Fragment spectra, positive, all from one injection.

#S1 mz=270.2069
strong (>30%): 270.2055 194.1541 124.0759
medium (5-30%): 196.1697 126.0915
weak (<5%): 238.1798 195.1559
Best ion formula, uncertain: C15H28NO3+. tR 182 s.
Peak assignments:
- 270.2055 = C15H28NO3+ (precursor)
- 196.1697 = C12H22NO+ loss of C3H6O2
- 194.1541 = C12H20NO+ loss of C3H8O2
- 126.0915 = C7H12NO+
- 124.0759 = C7H10NO+

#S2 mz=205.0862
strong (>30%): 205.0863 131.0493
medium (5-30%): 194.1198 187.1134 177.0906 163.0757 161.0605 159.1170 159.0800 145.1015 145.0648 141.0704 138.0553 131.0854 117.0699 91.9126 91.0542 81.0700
The ion is C12H13O3+. tR 189 s.
Peak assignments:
- 205.0863 = C12H13O3+ (precursor)
- 177.0906 = C11H13O2+ loss of CO
- 163.0757 = C10H11O2+ loss of C2H2O
- 161.0605 = C10H9O2+ loss of C2H4O
- 159.0800 = C11H11O+ loss of CH2O2
- 145.0648 = C10H9O+ loss of C2H4O2
- 141.0704 = C11H9+ loss of CH2O2 + H2O
- 131.0854 = C10H11+ loss of C2H2O3
- 131.0493 = C9H7O+ loss of C3H6O2
- 117.0699 = C9H9+ loss of C3H4O3
- 91.0542 = C7H7+
- 81.0700 = C6H9+

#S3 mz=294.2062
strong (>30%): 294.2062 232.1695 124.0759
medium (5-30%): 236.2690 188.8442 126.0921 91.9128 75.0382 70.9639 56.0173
The ion is C17H28NO3+. tR 195 s.
Peak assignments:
- 294.2062 = C17H28NO3+ (precursor)
- 232.1695 = C15H22NO+ loss of C2H6O2
- 126.0921 = C7H12NO+
- 124.0759 = C7H10NO+

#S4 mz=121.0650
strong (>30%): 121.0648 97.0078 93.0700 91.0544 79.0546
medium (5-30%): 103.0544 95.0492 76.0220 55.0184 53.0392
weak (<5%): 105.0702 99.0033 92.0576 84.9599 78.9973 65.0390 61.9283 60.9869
The ion is C8H9O+. Likely class: Benzene and substituted derivatives. tR 199 s.
Peak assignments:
- 121.0648 = C8H9O+ (precursor)
- 103.0544 = C8H7+ loss of H2O
- 95.0492 = C6H7O+ loss of C2H2
- 93.0700 = C7H9+ loss of CO
- 91.0544 = C7H7+ loss of CH2O
- 79.0546 = C6H7+ loss of C2H2O
- 65.0390 = C5H5+ loss of C3H4O
- 55.0184 = C3H3O+ loss of C5H6
- 53.0392 = C4H5+ loss of C4H4O

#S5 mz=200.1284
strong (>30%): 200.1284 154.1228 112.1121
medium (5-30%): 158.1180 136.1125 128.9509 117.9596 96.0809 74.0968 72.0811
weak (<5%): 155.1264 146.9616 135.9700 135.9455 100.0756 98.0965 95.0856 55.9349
Likely formula C10H17NO3 ([M+H]+, ion C10H18NO3+). Likely class: Carboxylic acids and derivatives. tR 201 s.
Peak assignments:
- 200.1284 = C10H18NO3+ (precursor)
- 158.1180 = C8H16NO2+ loss of C2H2O
- 154.1228 = C9H16NO+ loss of CH2O2
- 136.1125 = C9H14N+ loss of CH2O2 + H2O
- 112.1121 = C7H14N+ loss of C3H4O3
- 96.0809 = C6H10N+
- 74.0968 = C4H12N+
- 72.0811 = C4H10N+
Chance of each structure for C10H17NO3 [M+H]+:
- CC(=O)CC(C)=NC(C(=O)O)C(C)C (in silico): 0.15
- not listed: 0.85

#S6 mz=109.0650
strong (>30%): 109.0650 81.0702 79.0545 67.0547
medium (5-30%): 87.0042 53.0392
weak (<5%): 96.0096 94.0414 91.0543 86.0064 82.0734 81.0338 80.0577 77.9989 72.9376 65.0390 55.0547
The ion is C7H9O+. tR 202 s.
Peak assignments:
- 109.0650 = C7H9O+ (precursor)
- 81.0702 = C6H9+ loss of CO
- 81.0338 = C5H5O+ loss of C2H4
- 79.0545 = C6H7+ loss of CH2O
- 67.0547 = C5H7+ loss of C2H2O
- 53.0392 = C4H5+ loss of C3H4O

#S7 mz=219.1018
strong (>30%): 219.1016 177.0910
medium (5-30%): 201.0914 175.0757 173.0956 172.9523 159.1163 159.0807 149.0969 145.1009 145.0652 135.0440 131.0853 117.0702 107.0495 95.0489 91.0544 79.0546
The ion is C13H15O3+. tR 224 s.
Peak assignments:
- 219.1016 = C13H15O3+ (precursor)
- 201.0914 = C13H13O2+ loss of H2O
- 177.0910 = C11H13O2+ loss of C2H2O
- 175.0757 = C11H11O2+ loss of C2H4O
- 173.0956 = C12H13O+ loss of CH2O2
- 159.0807 = C11H11O+ loss of C2H4O2
- 149.0969 = C10H13O+ loss of C3H2O2
- 145.1009 = C11H13+ loss of C2H2O3
- 145.0652 = C10H9O+ loss of C3H6O2
- 135.0440 = C8H7O2+ loss of C5H8O
- 131.0853 = C10H11+ loss of C3H4O3
- 117.0702 = C9H9+
- 107.0495 = C7H7O+
- 95.0489 = C6H7O+
- 91.0544 = C7H7+
- 79.0546 = C6H7+

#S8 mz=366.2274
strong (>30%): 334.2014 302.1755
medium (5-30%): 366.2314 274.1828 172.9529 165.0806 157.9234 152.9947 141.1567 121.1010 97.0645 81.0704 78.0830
Likely formula C20H31NO5 ([M+H]+, ion C20H32NO5+). tR 231 s.
Peak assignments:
- 366.2314 = C20H32NO5+ (precursor)
- 334.2014 = C19H28NO4+ loss of CH4O
- 302.1755 = C18H24NO3+ loss of C2H8O2
- 121.1010 = C9H13+
- 97.0645 = C6H9O+
- 81.0704 = C6H9+

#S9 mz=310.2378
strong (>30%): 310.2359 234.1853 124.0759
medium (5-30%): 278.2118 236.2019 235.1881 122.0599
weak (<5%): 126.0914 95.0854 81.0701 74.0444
Best ion formula, uncertain: C18H32NO3+. tR 244 s.
Peak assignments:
- 310.2359 = C18H32NO3+ (precursor)
- 278.2118 = C17H28NO2+ loss of CH4O
- 236.2019 = C15H26NO+ loss of C3H6O2
- 234.1853 = C15H24NO+ loss of C3H8O2
- 124.0759 = C7H10NO+
- 122.0599 = C7H8NO+

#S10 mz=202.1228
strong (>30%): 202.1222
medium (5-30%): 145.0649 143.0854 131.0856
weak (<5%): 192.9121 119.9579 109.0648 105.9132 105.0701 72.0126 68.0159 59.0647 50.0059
The ion is C13H16NO+. tR 245 s.
Peak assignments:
- 202.1222 = C13H16NO+ (precursor)
- 145.0649 = C10H9O+ loss of C3H7N
- 143.0854 = C11H11+ loss of C2H5NO
- 131.0856 = C10H11+ loss of C3H5NO
- 109.0648 = C7H9O+ loss of C6H7N
- 105.0701 = C8H9+ loss of C5H7NO

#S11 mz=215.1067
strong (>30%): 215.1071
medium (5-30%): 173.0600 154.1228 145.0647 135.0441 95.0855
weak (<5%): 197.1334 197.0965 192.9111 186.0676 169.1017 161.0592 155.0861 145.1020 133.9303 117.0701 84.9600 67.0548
The ion is C14H15O2+. tR 251 s.
Peak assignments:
- 215.1071 = C14H15O2+ (precursor)
- 197.0965 = C14H13O+ loss of H2O
- 186.0676 = C12H10O2+•
- 173.0600 = C11H9O2+ loss of C3H6
- 169.1017 = C13H13+ loss of CH2O2
- 161.0592 = C10H9O2+ loss of C4H6
- 155.0861 = C12H11+ loss of C2H4O2
- 145.1020 = C11H13+ loss of C3H2O2
- 145.0647 = C10H9O+ loss of C4H6O
- 135.0441 = C8H7O2+ loss of C6H8
- 117.0701 = C9H9+ loss of C5H6O2
- 95.0855 = C7H11+
- 67.0548 = C5H7+

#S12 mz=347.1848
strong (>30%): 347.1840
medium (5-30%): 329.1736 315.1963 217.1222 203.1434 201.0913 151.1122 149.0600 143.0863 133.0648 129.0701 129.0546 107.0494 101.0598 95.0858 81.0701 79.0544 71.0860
The ion is C20H27O5+. tR 263 s.
Peak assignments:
- 347.1840 = C20H27O5+ (precursor)
- 217.1222 = C14H17O2+
- 203.1434 = C14H19O+
- 201.0913 = C13H13O2+
- 151.1122 = C10H15O+
- 149.0600 = C9H9O2+
- 143.0863 = C11H11+
- 133.0648 = C9H9O+
- 129.0701 = C10H9+
- 129.0546 = C6H9O3+
- 107.0494 = C7H7O+
- 101.0598 = C5H9O2+
- 95.0858 = C7H11+
- 81.0701 = C6H9+
- 79.0544 = C6H7+
- 71.0860 = C5H11+

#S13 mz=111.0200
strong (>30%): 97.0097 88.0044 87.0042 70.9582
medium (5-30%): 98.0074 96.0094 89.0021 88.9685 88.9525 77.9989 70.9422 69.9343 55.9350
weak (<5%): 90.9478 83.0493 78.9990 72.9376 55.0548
Not annotated. tR 292 s.

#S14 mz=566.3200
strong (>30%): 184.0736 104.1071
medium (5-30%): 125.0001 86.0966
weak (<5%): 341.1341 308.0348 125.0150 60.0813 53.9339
The ion is C28H50NNaO7P+. tR 299 s.
Peak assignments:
- 104.1071 = C5H14NO+
- 86.0966 = C5H12N+
- 60.0813 = C3H10N+

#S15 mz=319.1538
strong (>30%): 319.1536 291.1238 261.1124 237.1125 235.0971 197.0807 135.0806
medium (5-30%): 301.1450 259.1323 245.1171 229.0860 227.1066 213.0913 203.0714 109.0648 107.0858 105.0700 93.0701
Likely formula C18H22O5 ([M+H]+, ion C18H23O5+). tR 313 s.
Peak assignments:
- 319.1536 = C18H23O5+ (precursor)
- 301.1450 = C18H21O4+ loss of H2O
- 291.1238 = C16H19O5+ loss of C2H4
- 261.1124 = C15H17O4+ loss of C3H6O
- 259.1323 = C16H19O3+ loss of C2H4O2
- 245.1171 = C15H17O3+ loss of C3H6O2
- 237.1125 = C13H17O4+ loss of C5H6O
- 235.0971 = C13H15O4+ loss of C5H8O
- 229.0860 = C14H13O3+ loss of C4H10O2
- 227.1066 = C15H15O2+ loss of C3H8O3
- 213.0913 = C14H13O2+
- 203.0714 = C12H11O3+
- 197.0807 = C10H13O4+
- 135.0806 = C9H11O+
- 109.0648 = C7H9O+
- 107.0858 = C8H11+
- 105.0700 = C8H9+
- 93.0701 = C7H9+

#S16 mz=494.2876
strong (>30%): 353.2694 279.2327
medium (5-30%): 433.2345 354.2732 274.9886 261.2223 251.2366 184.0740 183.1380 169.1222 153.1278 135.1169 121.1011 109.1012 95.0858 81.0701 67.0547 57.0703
The ion is C23H45NO8P+. tR 316 s.
Peak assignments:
- 433.2345 = C21H38O7P+ loss of C2H7NO
- 353.2694 = C21H37O4+
- 279.2327 = C18H31O2+
- 261.2223 = C18H29O+
- 251.2366 = C17H31O+
- 184.0740 = C5H15NO4P+
- 183.1380 = C11H19O2+
- 169.1222 = C10H17O2+
- 153.1278 = C10H17O+
- 135.1169 = C10H15+
- 121.1011 = C9H13+
- 109.1012 = C8H13+
- 95.0858 = C7H11+
- 81.0701 = C6H9+
- 67.0547 = C5H7+
- 57.0703 = C4H9+

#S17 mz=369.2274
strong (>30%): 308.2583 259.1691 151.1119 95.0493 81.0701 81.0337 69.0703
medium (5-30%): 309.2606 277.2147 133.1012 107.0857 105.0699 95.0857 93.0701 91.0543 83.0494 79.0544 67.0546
Best ion formula, uncertain: C20H33O6+. tR 319 s.
Peak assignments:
- 259.1691 = C17H23O2+
- 151.1119 = C10H15O+
- 133.1012 = C10H13+
- 107.0857 = C8H11+
- 105.0699 = C8H9+
- 95.0857 = C7H11+
- 95.0493 = C6H7O+
- 93.0701 = C7H9+
- 91.0543 = C7H7+
- 83.0494 = C5H7O+
- 81.0701 = C6H9+
- 81.0337 = C5H5O+
- 79.0544 = C6H7+
- 69.0703 = C5H9+
- 67.0546 = C5H7+

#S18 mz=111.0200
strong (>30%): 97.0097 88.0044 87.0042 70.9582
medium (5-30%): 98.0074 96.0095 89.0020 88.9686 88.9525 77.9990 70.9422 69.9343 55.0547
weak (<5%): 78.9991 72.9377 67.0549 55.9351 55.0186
No confident match or formula. tR 322 s.

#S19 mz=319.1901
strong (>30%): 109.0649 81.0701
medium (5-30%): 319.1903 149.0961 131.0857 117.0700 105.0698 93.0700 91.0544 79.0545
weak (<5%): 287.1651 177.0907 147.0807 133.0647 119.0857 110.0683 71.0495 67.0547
The ion is C19H27O4+. tR 332 s.
Peak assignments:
- 319.1903 = C19H27O4+ (precursor)
- 149.0961 = C10H13O+
- 131.0857 = C10H11+
- 117.0700 = C9H9+
- 109.0649 = C7H9O+
- 105.0698 = C8H9+
- 93.0700 = C7H9+
- 91.0544 = C7H7+
- 81.0701 = C6H9+
- 79.0545 = C6H7+

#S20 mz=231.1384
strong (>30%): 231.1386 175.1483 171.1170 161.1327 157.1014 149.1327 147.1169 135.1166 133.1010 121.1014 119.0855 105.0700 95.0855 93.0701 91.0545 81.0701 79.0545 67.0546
The ion is C15H19O2+. May be an in-source fragment. tR 341 s.
Peak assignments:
- 231.1386 = C15H19O2+ (precursor)
- 175.1483 = C13H19+ loss of C2O2
- 171.1170 = C13H15+ loss of C2H4O2
- 161.1327 = C12H17+ loss of C3H2O2
- 157.1014 = C12H13+ loss of C3H6O2
- 149.1327 = C11H17+ loss of C4H2O2
- 147.1169 = C11H15+ loss of C4H4O2
- 135.1166 = C10H15+ loss of C5H4O2
- 133.1010 = C10H13+ loss of C5H6O2
- 121.1014 = C9H13+
- 119.0855 = C9H11+
- 105.0700 = C8H9+
- 95.0855 = C7H11+
- 93.0701 = C7H9+
- 91.0545 = C7H7+
- 81.0701 = C6H9+
- 79.0545 = C6H7+
- 67.0546 = C5H7+

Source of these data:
Organism: Mus musculus
Mass spectrometer: Q Exactive
Preparation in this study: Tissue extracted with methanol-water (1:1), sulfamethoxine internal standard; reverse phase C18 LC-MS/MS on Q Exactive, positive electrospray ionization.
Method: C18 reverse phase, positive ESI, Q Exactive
Sex: female
Extract: methanol-water (1:1)
Material: kidney
Data set: ABX 3D Mouse Plates 17-21
MassIVE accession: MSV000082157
